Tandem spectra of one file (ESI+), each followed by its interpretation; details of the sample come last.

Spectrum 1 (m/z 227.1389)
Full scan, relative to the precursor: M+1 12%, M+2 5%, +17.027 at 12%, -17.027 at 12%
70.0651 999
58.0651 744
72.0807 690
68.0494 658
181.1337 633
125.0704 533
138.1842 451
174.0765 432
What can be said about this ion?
Main product ions: 72.0807 C4H10N+, 70.0651 C4H8N+, 58.0651 C3H8N+. C11H19N2O3+; most likely C11H18N2O3 as [M+H]+. No structure assigned. It comes off at 0.2 min. Collision energy 50.

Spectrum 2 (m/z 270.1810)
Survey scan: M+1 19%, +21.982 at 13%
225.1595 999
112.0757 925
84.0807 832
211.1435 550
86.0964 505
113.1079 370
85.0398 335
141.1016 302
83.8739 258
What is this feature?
Composition C13H24N3O3+; not identified further. Likely class: Carboxylic acids and derivatives. It comes off at 0.2 min. Collision energy 50.

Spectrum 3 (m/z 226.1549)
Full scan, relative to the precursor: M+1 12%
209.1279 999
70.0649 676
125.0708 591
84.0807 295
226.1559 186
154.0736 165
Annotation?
Fragments: 209.1279 C11H17N2O2+, 70.0649 C4H8N+. C11H20N3O2+; most likely C11H19N3O2 as [M+H]+. No structure assigned. It comes off at 0.2 min. Collision energy 50.
Candidates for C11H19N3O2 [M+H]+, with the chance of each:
NCCCCC1NC(=O)C2CCCN2C1=O 0.30
not listed 0.70

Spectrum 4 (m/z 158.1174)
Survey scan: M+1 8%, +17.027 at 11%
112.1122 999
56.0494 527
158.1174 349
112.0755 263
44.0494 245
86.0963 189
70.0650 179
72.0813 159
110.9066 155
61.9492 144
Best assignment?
Assigned ions: 112.1122 C7H14N+, 112.0755 C6H10NO+, 86.0963 C5H12N+, 70.0650 C4H8N+, 56.0494 C3H6N+, 44.0494 C2H6N+. C8H16NO2+; most likely C8H15NO2 as [M+H]+. No structure assigned. It comes off at 0.2 min. Collision energy 50.
Candidates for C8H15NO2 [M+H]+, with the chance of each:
2-(ethenylamino)-4-methylpentanoic acid, C=CNC(CC(C)C)C(=O)O 0.15
2-methyl-4-(2-methylpropyl)-1,3-oxazolidin-5-one, CC(C)CC1NC(C)OC1=O 0.09
2-(pentylideneamino)propanoic acid, CCCCC=NC(C)C(=O)O 0.06
C=CNC(C(=O)O)C(C)CC (in silico) 0.05
not listed 0.65

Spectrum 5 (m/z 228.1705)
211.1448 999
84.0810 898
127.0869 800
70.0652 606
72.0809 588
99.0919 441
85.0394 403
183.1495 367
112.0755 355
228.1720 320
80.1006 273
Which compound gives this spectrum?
Main product ions: 211.1448 C11H19N2O2+, 84.0810 C5H10N+. Composition C11H22N3O2+; not identified further. It comes off at 0.2 min. Collision energy 50.

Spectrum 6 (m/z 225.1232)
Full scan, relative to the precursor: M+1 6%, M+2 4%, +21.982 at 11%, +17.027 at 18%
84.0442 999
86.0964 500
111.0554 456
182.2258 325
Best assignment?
Main product ions: 111.0554 C5H7N2O+, 86.0964 C5H12N+, 84.0442 C4H6NO+. Composition C11H17N2O3+; not identified further. It comes off at 0.2 min. Collision energy 50.
Candidates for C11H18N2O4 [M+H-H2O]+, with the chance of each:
Pyroglutamylleucine, CC(C)CC(NC(=O)C1CCC(=O)N1)C(=O)O 0.15
not listed 0.85

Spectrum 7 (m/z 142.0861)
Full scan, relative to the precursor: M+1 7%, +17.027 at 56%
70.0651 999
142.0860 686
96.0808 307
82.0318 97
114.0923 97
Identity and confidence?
Composition C7H12NO2+; not identified further. It comes off at 0.2 min. Collision energy 50.
Candidates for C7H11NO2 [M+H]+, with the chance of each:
CC1OC(=O)C2CCCN12 0.14
not listed 0.86

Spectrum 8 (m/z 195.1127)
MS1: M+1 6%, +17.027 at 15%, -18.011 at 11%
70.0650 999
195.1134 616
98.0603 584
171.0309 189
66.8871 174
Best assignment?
Fragments: 98.0603 C5H8NO+, 70.0650 C4H8N+. Composition C10H15N2O2+; not identified further. It comes off at 0.2 min. Collision energy 50.

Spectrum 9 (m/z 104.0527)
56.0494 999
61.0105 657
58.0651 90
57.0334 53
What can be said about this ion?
Composition C4H10NS+; not identified further. May be an in-source fragment. It comes off at 0.2 min. Collision energy 50.

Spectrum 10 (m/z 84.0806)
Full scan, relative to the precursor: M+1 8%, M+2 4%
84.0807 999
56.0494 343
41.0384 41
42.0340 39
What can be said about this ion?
Composition C5H10N+; not identified further. It comes off at 0.3 min. Collision energy 50.
Candidates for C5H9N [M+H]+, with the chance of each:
1-Piperideine, C1=NCCCC1 0.05
Pentanenitrile, CCCCC#N 0.05
not listed 0.90

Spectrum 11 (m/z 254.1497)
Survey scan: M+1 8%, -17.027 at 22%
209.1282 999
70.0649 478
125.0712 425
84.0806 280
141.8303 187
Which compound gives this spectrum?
Fragment formulas: 209.1282 C11H17N2O2+, 125.0712 C6H9N2O+, 84.0806 C5H10N+, 70.0649 C4H8N+. Tentative composition C12H20N3O3+. It comes off at 0.3 min. Collision energy 50.

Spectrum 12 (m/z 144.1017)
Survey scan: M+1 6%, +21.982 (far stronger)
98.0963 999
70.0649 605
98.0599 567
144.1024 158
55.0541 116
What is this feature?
Assigned ions: 98.0963 C6H12N+, 70.0649 C4H8N+. Composition C7H14NO2+; not identified further. It comes off at 0.3 min. Collision energy 50.

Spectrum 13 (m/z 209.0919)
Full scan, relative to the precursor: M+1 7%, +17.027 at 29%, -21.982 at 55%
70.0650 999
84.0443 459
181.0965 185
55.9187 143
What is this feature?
Peaks explained: 181.0965 C9H13N2O2+, 84.0443 C4H6NO+, 70.0650 C4H8N+. Composition C10H13N2O3+; not identified further. Likely class: Carboxylic acids and derivatives. It comes off at 0.3 min. Collision energy 50.
Candidates, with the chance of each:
1,7-diazatricyclo[7.3.0.03,7]dodecane-2,6,8-trione, O=C1C2CCC(=O)N2C(=O)C2CCCN12 as [M+H]+ 0.21
Cyclo(Pro-Glu), O=C(O)CCC1NC(=O)C2CCCN2C1=O as [M+H-H2O]+ 0.10
PyroGlu-Pro, O=C1CCC(C(=O)N2CCCC2C(=O)O)N1 as [M+H-H2O]+ 0.06
not listed 0.63

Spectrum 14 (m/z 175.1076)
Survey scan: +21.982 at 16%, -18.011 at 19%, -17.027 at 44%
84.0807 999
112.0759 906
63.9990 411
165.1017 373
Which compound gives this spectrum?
Fragment formulas: 112.0759 C6H10NO+, 84.0807 C5H10N+. C7H15N2O3+; most likely C7H14N2O3 as [M+H]+. No structure assigned. It comes off at 0.3 min. Collision energy 50.
Candidates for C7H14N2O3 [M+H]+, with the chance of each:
N-epsilon-Formyl-L-lysine, NC(CCCCNC=O)C(=O)O 0.42
not listed 0.58

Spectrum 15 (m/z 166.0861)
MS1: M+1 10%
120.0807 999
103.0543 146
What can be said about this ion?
Fragment formulas: 120.0807 C8H10N+, 103.0543 C8H7+. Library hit: Phenylalanine; C9H11NO2; [M+H]+; NC(Cc1ccccc1)C(=O)O. Stereochemistry is not determined. It comes off at 0.3 min. Collision energy 50.

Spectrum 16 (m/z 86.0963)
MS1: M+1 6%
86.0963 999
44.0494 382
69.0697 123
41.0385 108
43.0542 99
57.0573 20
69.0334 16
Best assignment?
Peaks explained: 69.0697 C5H9+, 44.0494 C2H6N+, 43.0542 C3H7+, 41.0385 C3H5+. Composition C5H12N+; not identified further. May be an in-source fragment. It comes off at 0.3 min. Collision energy 50.

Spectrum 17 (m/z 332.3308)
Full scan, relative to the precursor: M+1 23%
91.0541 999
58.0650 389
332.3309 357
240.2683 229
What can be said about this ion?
Fragments: 240.2683 C16H34N+, 91.0541 C7H7+, 58.0650 C3H8N+. [M]+ of C23H42N: Benzyl-dimethyl-tetradecylammonium, CCCCCCCCCCCCCC[N+](C)(C)Cc1ccccc1, or an isomer much like it. It comes off at 0.3 min. Collision energy 50.
Candidates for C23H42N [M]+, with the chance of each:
Benzyl-dimethyl-tetradecylammonium, CCCCCCCCCCCCCC[N+](C)(C)Cc1ccccc1 0.97
not listed 0.03

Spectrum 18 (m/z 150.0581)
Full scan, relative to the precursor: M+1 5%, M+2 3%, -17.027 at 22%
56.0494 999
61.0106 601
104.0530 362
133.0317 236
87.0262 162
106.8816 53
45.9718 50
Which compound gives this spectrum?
Main product ions: 104.0530 C4H10NS+, 61.0106 C2H5S+, 56.0494 C3H6N+. Level 2: Methionine | C5H11NO2S | [M+H]+ | CSCCC(N)C(=O)O. It comes off at 0.3 min. Collision energy 50.

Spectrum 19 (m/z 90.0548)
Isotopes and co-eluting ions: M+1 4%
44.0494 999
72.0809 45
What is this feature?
Composition C3H8NO2+; not identified further. It comes off at 0.3 min. Collision energy 50.
Candidates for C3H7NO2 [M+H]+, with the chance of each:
Alanine, CC(N)C(=O)O 0.05
Sarcosine, CNCC(=O)O 0.03
beta-Alanine, NCCC(=O)O 0.03
not listed 0.89

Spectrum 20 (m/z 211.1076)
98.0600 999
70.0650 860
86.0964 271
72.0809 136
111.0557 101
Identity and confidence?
Fragment formulas: 111.0557 C5H7N2O+, 98.0600 C5H8NO+, 86.0964 C5H12N+, 72.0809 C4H10N+, 70.0650 C4H8N+. Composition C10H15N2O3+; not identified further. It comes off at 0.3 min. Collision energy 50.
Candidates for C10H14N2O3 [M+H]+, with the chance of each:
Cyclic-Pro-hyp, O=C1C2CC(O)CN2C(=O)C2CCCN12 0.11
not listed 0.89

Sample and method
Species: Escherichia coli
Acquired on: Thermo Orbitrap Exploris 240
Sample: dose: 4x MIC; time: 4 h; material: culture supernatant; strain: clinical isolate
Study: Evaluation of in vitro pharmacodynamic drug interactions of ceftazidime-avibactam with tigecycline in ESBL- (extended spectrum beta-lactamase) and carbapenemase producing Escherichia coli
